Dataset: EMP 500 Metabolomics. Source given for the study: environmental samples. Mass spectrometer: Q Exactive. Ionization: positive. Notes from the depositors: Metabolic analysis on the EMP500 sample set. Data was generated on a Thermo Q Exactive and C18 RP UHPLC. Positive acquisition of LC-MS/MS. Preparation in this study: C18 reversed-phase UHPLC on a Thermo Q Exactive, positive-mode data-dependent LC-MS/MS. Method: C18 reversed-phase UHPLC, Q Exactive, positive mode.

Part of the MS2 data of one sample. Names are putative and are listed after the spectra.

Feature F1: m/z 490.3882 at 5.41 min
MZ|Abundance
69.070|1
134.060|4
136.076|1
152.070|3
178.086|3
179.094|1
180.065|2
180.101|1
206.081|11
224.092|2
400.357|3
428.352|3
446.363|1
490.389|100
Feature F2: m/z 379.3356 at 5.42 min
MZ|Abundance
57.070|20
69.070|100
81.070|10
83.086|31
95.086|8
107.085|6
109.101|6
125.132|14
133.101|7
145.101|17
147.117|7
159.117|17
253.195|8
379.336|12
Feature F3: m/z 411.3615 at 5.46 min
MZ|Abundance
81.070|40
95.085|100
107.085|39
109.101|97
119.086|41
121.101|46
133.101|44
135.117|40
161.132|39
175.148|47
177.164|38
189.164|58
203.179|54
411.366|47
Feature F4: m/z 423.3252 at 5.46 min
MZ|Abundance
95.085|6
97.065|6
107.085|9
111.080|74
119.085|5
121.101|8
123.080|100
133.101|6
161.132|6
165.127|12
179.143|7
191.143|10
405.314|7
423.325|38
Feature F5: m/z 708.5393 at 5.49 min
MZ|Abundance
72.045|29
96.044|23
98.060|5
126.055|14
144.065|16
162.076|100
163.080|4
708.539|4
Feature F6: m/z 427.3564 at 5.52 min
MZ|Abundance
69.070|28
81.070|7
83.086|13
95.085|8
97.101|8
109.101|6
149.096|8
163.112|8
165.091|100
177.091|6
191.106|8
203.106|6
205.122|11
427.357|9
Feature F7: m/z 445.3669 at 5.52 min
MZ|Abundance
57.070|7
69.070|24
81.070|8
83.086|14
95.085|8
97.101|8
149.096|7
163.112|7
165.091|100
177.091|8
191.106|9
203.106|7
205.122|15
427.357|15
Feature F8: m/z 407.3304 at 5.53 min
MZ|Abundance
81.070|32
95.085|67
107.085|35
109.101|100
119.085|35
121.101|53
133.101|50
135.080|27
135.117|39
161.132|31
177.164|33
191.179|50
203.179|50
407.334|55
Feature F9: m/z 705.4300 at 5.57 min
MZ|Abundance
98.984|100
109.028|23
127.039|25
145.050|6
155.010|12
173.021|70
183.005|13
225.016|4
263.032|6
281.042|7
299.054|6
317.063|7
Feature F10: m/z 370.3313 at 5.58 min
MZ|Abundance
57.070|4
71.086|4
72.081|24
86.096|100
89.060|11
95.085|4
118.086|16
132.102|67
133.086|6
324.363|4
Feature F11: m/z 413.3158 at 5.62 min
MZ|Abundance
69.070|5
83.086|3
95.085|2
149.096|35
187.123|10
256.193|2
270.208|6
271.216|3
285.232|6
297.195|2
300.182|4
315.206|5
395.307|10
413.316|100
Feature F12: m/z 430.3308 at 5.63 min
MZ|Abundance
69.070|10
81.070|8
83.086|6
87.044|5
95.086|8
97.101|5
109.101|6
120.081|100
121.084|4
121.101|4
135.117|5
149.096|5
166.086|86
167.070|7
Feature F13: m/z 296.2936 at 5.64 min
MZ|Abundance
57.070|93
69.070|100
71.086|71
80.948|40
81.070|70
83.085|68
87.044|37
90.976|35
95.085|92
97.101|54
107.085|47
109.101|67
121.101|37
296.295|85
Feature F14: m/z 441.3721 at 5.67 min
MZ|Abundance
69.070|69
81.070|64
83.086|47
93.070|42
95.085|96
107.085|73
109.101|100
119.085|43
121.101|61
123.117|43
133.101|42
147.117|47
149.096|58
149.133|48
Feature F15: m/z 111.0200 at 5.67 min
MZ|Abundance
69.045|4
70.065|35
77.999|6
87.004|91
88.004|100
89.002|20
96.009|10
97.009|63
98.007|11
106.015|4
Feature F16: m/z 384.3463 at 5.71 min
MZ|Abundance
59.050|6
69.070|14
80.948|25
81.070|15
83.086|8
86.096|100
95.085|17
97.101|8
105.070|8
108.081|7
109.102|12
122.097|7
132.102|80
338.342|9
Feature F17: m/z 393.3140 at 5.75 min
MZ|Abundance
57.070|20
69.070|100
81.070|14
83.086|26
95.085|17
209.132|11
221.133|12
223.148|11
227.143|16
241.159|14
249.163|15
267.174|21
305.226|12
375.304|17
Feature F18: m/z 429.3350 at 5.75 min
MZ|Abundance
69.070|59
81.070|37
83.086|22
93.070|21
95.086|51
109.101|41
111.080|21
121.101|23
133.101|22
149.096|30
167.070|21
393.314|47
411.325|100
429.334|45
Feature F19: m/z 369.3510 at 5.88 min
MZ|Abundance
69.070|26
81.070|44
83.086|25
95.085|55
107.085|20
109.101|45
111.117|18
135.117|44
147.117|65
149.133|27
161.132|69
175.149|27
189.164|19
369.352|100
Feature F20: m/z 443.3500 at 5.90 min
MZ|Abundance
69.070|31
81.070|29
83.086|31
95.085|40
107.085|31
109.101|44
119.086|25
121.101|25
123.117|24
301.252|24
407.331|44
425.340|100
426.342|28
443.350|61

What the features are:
F1 (490.3882): Ion formula C30H52NO4+; adduct and structure open.
Peak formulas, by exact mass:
  m/z 69.070 C5H9+
  m/z 134.060 C8H8NO+
  m/z 136.076 C8H10NO+
  m/z 152.070 C8H10NO2+
  m/z 178.086 C10H12NO2+
  m/z 179.094 C10H13NO2+•
  m/z 180.065 C9H10NO3+
  m/z 180.101 C10H14NO2+
  m/z 206.081 C11H12NO3+
  m/z 224.092 C11H14NO4+
  m/z 400.357 C27H46NO+ (loss of C3H6O3)
  m/z 428.352 C28H46NO2+ (loss of C2H6O2)
  m/z 446.363 C28H48NO3+ (loss of C2H4O)
  m/z 490.389 precursor
F2 (379.3356): Ion formula C28H43+; adduct and structure open.
Candidates, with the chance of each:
  Ergosterol, CC(C)C(C)C=CC(C)C1CCC2C3=CC=C4CC(O)CCC4(C)C3CCC21C as [M+H-H2O]+ (26%)
  CC(C)C(C)C=CC(C)C1CCC2C3C(O)C=C4CC(O)CCC4(C)C3CCC12C as [M+H-2H2O]+ (8%)
  CC1=C(C=CC2=CCCC3(C)C2CCC3C(C)C=CC(C)C(C)C)CC(O)CC1 as [M+H-H2O]+ (4%)
  ergosta-7,22-diene-3beta,6beta-diol, CC(C)C(C)C=CC(C)C1CCC2C3=CC(O)C4CC(O)CCC4(C)C3CCC21C as [M+H-2H2O]+ (3%)
  something else (59%)
Peak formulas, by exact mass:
  m/z 57.070 C4H9+
  m/z 69.070 C5H9+
  m/z 81.070 C6H9+
  m/z 83.086 C6H11+
  m/z 95.086 C7H11+
  m/z 107.085 C8H11+
  m/z 109.101 C8H13+
  m/z 125.132 C9H17+
  m/z 133.101 C10H13+
  m/z 145.101 C11H13+
  m/z 147.117 C11H15+
  m/z 159.117 C12H15+
  m/z 253.195 C19H25+
  m/z 379.336 precursor
F3 (411.3615): Ion formula C29H47O+; adduct and structure open.
Peak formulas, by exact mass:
  m/z 81.070 C6H9+
  m/z 95.085 C7H11+
  m/z 107.085 C8H11+
  m/z 109.101 C8H13+
  m/z 119.086 C9H11+
  m/z 121.101 C9H13+
  m/z 133.101 C10H13+
  m/z 135.117 C10H15+
  m/z 161.132 C12H17+
  m/z 175.148 C13H19+
  m/z 177.164 C13H21+
  m/z 189.164 C14H21+
  m/z 203.179 C15H23+
  m/z 411.366 precursor
F4 (423.3252): Ion C29H43O2+, likely [M+H]+ of C29H42O2; structure open.
Candidates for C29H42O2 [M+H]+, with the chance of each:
  C=C(C)C1CCC2(C=O)CCC3(C)C(CCC4C5(C)CCC(=O)C(C)=C5CCC43C)C12 (46%)
  something else (54%)
Peak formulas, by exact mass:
  m/z 95.085 C7H11+
  m/z 97.065 C6H9O+
  m/z 107.085 C8H11+
  m/z 111.080 C7H11O+
  m/z 119.085 C9H11+
  m/z 121.101 C9H13+
  m/z 123.080 C8H11O+
  m/z 133.101 C10H13+
  m/z 161.132 C12H17+
  m/z 165.127 C11H17O+
  m/z 179.143 C12H19O+
  m/z 191.143 C13H19O+
  m/z 405.314 C29H41O+ (loss of H2O)
  m/z 423.325 precursor
F5 (708.5393): Ion formula C41H74NO8+; adduct and structure open. Class: Prenol lipids.
Peak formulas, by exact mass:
  m/z 72.045 C3H6NO+
  m/z 96.044 C5H6NO+
  m/z 98.060 C5H8NO+
  m/z 126.055 C6H8NO2+
  m/z 144.065 C6H10NO3+
  m/z 162.076 C6H12NO4+
  m/z 708.539 precursor
F6 (427.3564): Ion formula C29H47O2+; adduct and structure open. Class: Prenol lipids. Possibly an in-source product of F7.
Peak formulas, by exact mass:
  m/z 69.070 C5H9+
  m/z 81.070 C6H9+
  m/z 83.086 C6H11+
  m/z 95.085 C7H11+
  m/z 97.101 C7H13+
  m/z 109.101 C8H13+
  m/z 149.096 C10H13O+
  m/z 163.112 C11H15O+
  m/z 165.091 C10H13O2+
  m/z 177.091 C11H13O2+
  m/z 191.106 C12H15O2+
  m/z 203.106 C13H15O2+
  m/z 205.122 C13H17O2+
  m/z 427.357 precursor
F7 (445.3669): Ion formula C29H49O3+; adduct and structure open. Class: Prenol lipids.
Peak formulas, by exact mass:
  m/z 57.070 C4H9+
  m/z 69.070 C5H9+
  m/z 81.070 C6H9+
  m/z 83.086 C6H11+
  m/z 95.085 C7H11+
  m/z 97.101 C7H13+
  m/z 149.096 C10H13O+
  m/z 163.112 C11H15O+
  m/z 165.091 C10H13O2+
  m/z 177.091 C11H13O2+
  m/z 191.106 C12H15O2+
  m/z 203.106 C13H15O2+
  m/z 205.122 C13H17O2+
  m/z 427.357 C29H47O2+ (loss of H2O)
F8 (407.3304): No annotation.
F9 (705.4300): No confident match or formula.
F10 (370.3313): Ion C22H44NO3+, likely [M+H]+ of C22H43NO3; structure open. Class: Carboxylic acids and derivatives.
Candidates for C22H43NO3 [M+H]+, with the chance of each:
  Leu-C16:0, CCCCCCCCCCCCCCCC(=O)NC(CC(C)C)C(=O)O (30%)
  N-Palmitoyl isoleucine, CCCCCCCCCCCCCCCC(=O)NC(C(=O)O)C(C)CC (9%)
  something else (61%)
Peak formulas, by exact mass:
  m/z 57.070 C4H9+
  m/z 71.086 C5H11+
  m/z 72.081 C4H10N+
  m/z 86.096 C5H12N+
  m/z 95.085 C7H11+
  m/z 118.086 C5H12NO2+
  m/z 132.102 C6H14NO2+
F11 (413.3158): Tentative composition C26H41N2O2+.
Peak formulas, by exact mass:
  m/z 69.070 C5H9+
  m/z 83.086 C6H11+
  m/z 95.085 C7H11+
  m/z 149.096 C10H13O+
  m/z 187.123 C12H15N2+
  m/z 270.208 C18H26N2+•
  m/z 271.216 C18H27N2+
  m/z 285.232 C19H29N2+
  m/z 297.195 C19H25N2O+
  m/z 300.182 C18H24N2O2+•
  m/z 315.206 C19H27N2O2+ (loss of C7H14)
  m/z 395.307 C26H39N2O+ (loss of H2O)
  m/z 413.316 precursor
F12 (430.3308): Ion C27H44NO3+, likely [M+H]+ of C27H43NO3; structure open.
Peak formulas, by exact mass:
  m/z 69.070 C5H9+
  m/z 81.070 C6H9+
  m/z 83.086 C6H11+
  m/z 87.044 C4H7O2+
  m/z 95.086 C7H11+
  m/z 97.101 C7H13+
  m/z 109.101 C8H13+
  m/z 120.081 C8H10N+
  m/z 121.101 C9H13+
  m/z 135.117 C10H15+
  m/z 149.096 C10H13O+
  m/z 166.086 C9H12NO2+
  m/z 167.070 C9H11O3+
F13 (296.2936): Ion formula C19H38NO+; adduct and structure open.
Peak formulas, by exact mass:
  m/z 57.070 C4H9+
  m/z 69.070 C5H9+
  m/z 71.086 C5H11+
  m/z 81.070 C6H9+
  m/z 83.085 C6H11+
  m/z 95.085 C7H11+
  m/z 97.101 C7H13+
  m/z 107.085 C8H11+
  m/z 109.101 C8H13+
  m/z 121.101 C9H13+
  m/z 296.295 precursor
F14 (441.3721): Ion formula C30H49O2+; adduct and structure open.
Peak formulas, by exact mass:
  m/z 69.070 C5H9+
  m/z 81.070 C6H9+
  m/z 83.086 C6H11+
  m/z 93.070 C7H9+
  m/z 95.085 C7H11+
  m/z 107.085 C8H11+
  m/z 109.101 C8H13+
  m/z 119.085 C9H11+
  m/z 121.101 C9H13+
  m/z 123.117 C9H15+
  m/z 133.101 C10H13+
  m/z 147.117 C11H15+
  m/z 149.096 C10H13O+
  m/z 149.133 C11H17+
F15 (111.0200): Not annotated.
F16 (384.3463): Ion C23H46NO3+, likely [M+H]+ of C23H45NO3; structure open. Class: Carboxylic acids and derivatives.
Peak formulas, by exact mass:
  m/z 59.050 C3H7O+
  m/z 69.070 C5H9+
  m/z 81.070 C6H9+
  m/z 83.086 C6H11+
  m/z 86.096 C5H12N+
  m/z 95.085 C7H11+
  m/z 97.101 C7H13+
  m/z 105.070 C8H9+
  m/z 108.081 C7H10N+
  m/z 109.102 C8H13+
  m/z 122.097 C8H12N+
  m/z 132.102 C6H14NO2+
  m/z 338.342 C22H44NO+ (loss of CH2O2)
F17 (393.3140): Level 4: C28H41O+. May be an in-source fragment of F18.
Peak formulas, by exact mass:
  m/z 57.070 C4H9+
  m/z 69.070 C5H9+
  m/z 81.070 C6H9+
  m/z 83.086 C6H11+
  m/z 95.085 C7H11+
  m/z 209.132 C16H17+
  m/z 221.133 C17H17+
  m/z 223.148 C17H19+
  m/z 227.143 C16H19O+
  m/z 241.159 C17H21O+
  m/z 249.163 C19H21+
  m/z 267.174 C19H23O+
  m/z 305.226 C23H29+ (loss of C5H12O)
  m/z 375.304 C28H39+ (loss of H2O)
F18 (429.3350): Ion C28H45O3+, likely [M+H]+ of C28H44O3; structure open.
Candidates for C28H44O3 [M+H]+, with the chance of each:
  Ergosterol peroxide, CC(C)C(C)C=CC(C)C1CCC2C1(C)CCC1C23C=CC2(CC(O)CCC12C)OO3 (28%)
  something else (72%)
Peak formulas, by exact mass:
  m/z 69.070 C5H9+
  m/z 81.070 C6H9+
  m/z 83.086 C6H11+
  m/z 93.070 C7H9+
  m/z 95.086 C7H11+
  m/z 109.101 C8H13+
  m/z 111.080 C7H11O+
  m/z 121.101 C9H13+
  m/z 133.101 C10H13+
  m/z 149.096 C10H13O+
  m/z 167.070 C9H11O3+
  m/z 393.314 C28H41O+ (loss of 2 H2O)
  m/z 411.325 C28H43O2+ (loss of H2O)
  m/z 429.334 precursor
F19 (369.3510): Ion formula C27H45+; adduct and structure open.
Peak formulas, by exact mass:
  m/z 69.070 C5H9+
  m/z 81.070 C6H9+
  m/z 83.086 C6H11+
  m/z 95.085 C7H11+
  m/z 107.085 C8H11+
  m/z 109.101 C8H13+
  m/z 111.117 C8H15+
  m/z 135.117 C10H15+
  m/z 147.117 C11H15+
  m/z 149.133 C11H17+
  m/z 161.132 C12H17+
  m/z 175.149 C13H19+
  m/z 189.164 C14H21+
  m/z 369.352 precursor
F20 (443.3500): Ion formula C29H47O3+; adduct and structure open. Class: Steroids and steroid derivatives.
Candidates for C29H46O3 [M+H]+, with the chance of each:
  7-dehydroporiferasterol peroxide, CCC(C=CC(C)C1CCC2C1(C)CCC1C23C=CC2(CC(O)CCC12C)OO3)C(C)C (10%)
  something else (90%)
Peak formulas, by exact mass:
  m/z 69.070 C5H9+
  m/z 81.070 C6H9+
  m/z 83.086 C6H11+
  m/z 95.085 C7H11+
  m/z 107.085 C8H11+
  m/z 109.101 C8H13+
  m/z 119.086 C9H11+
  m/z 121.101 C9H13+
  m/z 123.117 C9H15+
  m/z 301.252 C21H33O+
  m/z 407.331 C29H43O+ (loss of 2 H2O)
  m/z 425.340 C29H45O2+ (loss of H2O)
  m/z 443.350 precursor
